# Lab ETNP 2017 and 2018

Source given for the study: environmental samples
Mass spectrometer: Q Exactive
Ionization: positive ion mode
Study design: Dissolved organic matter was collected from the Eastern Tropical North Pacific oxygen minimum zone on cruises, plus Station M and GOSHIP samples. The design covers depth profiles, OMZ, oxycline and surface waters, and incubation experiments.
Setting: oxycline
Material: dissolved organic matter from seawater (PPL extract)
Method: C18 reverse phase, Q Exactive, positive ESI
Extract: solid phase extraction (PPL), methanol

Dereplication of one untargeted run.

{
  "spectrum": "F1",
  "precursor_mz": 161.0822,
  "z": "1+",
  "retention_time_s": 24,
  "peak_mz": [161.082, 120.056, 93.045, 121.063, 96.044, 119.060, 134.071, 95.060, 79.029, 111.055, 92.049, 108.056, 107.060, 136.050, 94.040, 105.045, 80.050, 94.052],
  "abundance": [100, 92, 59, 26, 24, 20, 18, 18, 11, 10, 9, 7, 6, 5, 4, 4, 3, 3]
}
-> Composition C8H9N4+; not identified further. Confidence 1.00.
Peaks: 161.082 C8H9N4+ (precursor); 134.071 C7H8N3+ loss of HCN; 121.063 C6H7N3+•; 120.056 C6H6N3+ loss of C2H3N; 119.060 C7H7N2+ loss of CH2N2; 108.056 C5H6N3+ loss of C3H3N; 107.060 C6H7N2+ loss of C2H2N2; 95.060 C5H7N2+ loss of C3H2N2; 94.040 C4H4N3+ loss of C4H5N; 93.045 C5H5N2+ loss of C3H4N2; 92.049 C6H6N+ loss of C2H3N3; 79.029 C4H3N2+ loss of C4H6N2

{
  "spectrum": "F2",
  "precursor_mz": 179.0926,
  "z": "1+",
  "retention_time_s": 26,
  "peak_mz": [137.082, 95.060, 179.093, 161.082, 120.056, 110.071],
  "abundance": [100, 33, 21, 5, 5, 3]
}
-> C8H11N4O+; most likely C8H10N4O as [M+H]+. No structure assigned. Confidence 0.91.
Peaks: 179.093 C8H11N4O+ (precursor); 161.082 C8H9N4+ loss of H2O; 137.082 C6H9N4+ loss of C2H2O; 120.056 C6H6N3+ loss of C2H5NO; 95.060 C5H7N2+ loss of C3H4N2O

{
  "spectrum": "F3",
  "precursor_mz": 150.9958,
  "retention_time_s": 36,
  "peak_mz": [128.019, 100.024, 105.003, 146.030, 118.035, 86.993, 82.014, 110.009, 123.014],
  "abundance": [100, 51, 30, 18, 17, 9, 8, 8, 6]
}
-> Not annotated.

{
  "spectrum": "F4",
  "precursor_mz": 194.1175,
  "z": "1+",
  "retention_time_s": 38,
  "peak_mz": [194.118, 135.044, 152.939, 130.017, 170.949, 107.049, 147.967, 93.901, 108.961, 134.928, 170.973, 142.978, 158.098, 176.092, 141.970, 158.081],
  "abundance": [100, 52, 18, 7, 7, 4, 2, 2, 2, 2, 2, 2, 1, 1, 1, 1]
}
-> Composition C11H16NO2+; not identified further. Confidence 0.94.
Peaks: 194.118 C11H16NO2+ (precursor); 135.044 C8H7O2+ loss of C3H9N; 107.049 C7H7O+ loss of C4H9NO

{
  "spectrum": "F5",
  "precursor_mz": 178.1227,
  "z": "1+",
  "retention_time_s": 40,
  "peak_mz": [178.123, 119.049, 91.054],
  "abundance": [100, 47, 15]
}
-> Composition C11H16NO+; not identified further. Confidence 1.00.
Peaks: 178.123 C11H16NO+ (precursor); 119.049 C8H7O+ loss of C3H9N; 91.054 C7H7+ loss of C4H9NO
Structure candidates for C11H16NO [M]+, most likely first: 0.18 trimethyl(phenacyl)azanium, C[N+](C)(C)CC(=O)c1ccccc1; 0.05 (2-formylphenyl)methyl-trimethylazanium, C[N+](C)(C)Cc1ccccc1C=O; 0.05 [(E)-2-(4-hydroxyphenyl)ethenyl]-trimethylazanium, C[N+](C)(C)C=Cc1ccc(O)cc1; 0.72 none of these

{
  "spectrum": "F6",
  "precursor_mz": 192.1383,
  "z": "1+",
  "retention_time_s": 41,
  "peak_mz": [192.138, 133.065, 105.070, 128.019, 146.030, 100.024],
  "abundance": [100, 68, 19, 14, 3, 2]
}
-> Composition C12H18NO+; not identified further. Confidence 0.91.
Peaks: 192.138 C12H18NO+ (precursor); 133.065 C9H9O+ loss of C3H9N; 105.070 C8H9+ loss of C4H9NO

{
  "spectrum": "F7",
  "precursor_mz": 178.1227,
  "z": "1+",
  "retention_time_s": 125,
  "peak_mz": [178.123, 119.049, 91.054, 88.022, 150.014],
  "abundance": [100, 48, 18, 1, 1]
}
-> Composition C11H16NO+; not identified further. Confidence 1.00.
Peaks: 178.123 C11H16NO+ (precursor); 119.049 C8H7O+ loss of C3H9N; 91.054 C7H7+ loss of C4H9NO
Structure candidates for C11H16NO [M]+, most likely first: 0.31 trimethyl(phenacyl)azanium, C[N+](C)(C)CC(=O)c1ccccc1; 0.69 none of these

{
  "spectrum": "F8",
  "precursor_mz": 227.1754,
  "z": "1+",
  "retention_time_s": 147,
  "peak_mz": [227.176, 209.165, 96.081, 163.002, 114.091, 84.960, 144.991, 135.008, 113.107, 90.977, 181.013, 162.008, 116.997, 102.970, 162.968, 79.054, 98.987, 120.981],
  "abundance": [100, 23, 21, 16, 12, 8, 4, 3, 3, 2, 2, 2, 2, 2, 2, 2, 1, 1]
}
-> Composition C12H23N2O2+; not identified further. Confidence 0.93.
Peaks: 227.176 C12H23N2O2+ (precursor); 209.165 C12H21N2O+ loss of H2O; 114.091 C6H12NO+; 113.107 C6H13N2+; 96.081 C6H10N+; 79.054 C6H7+
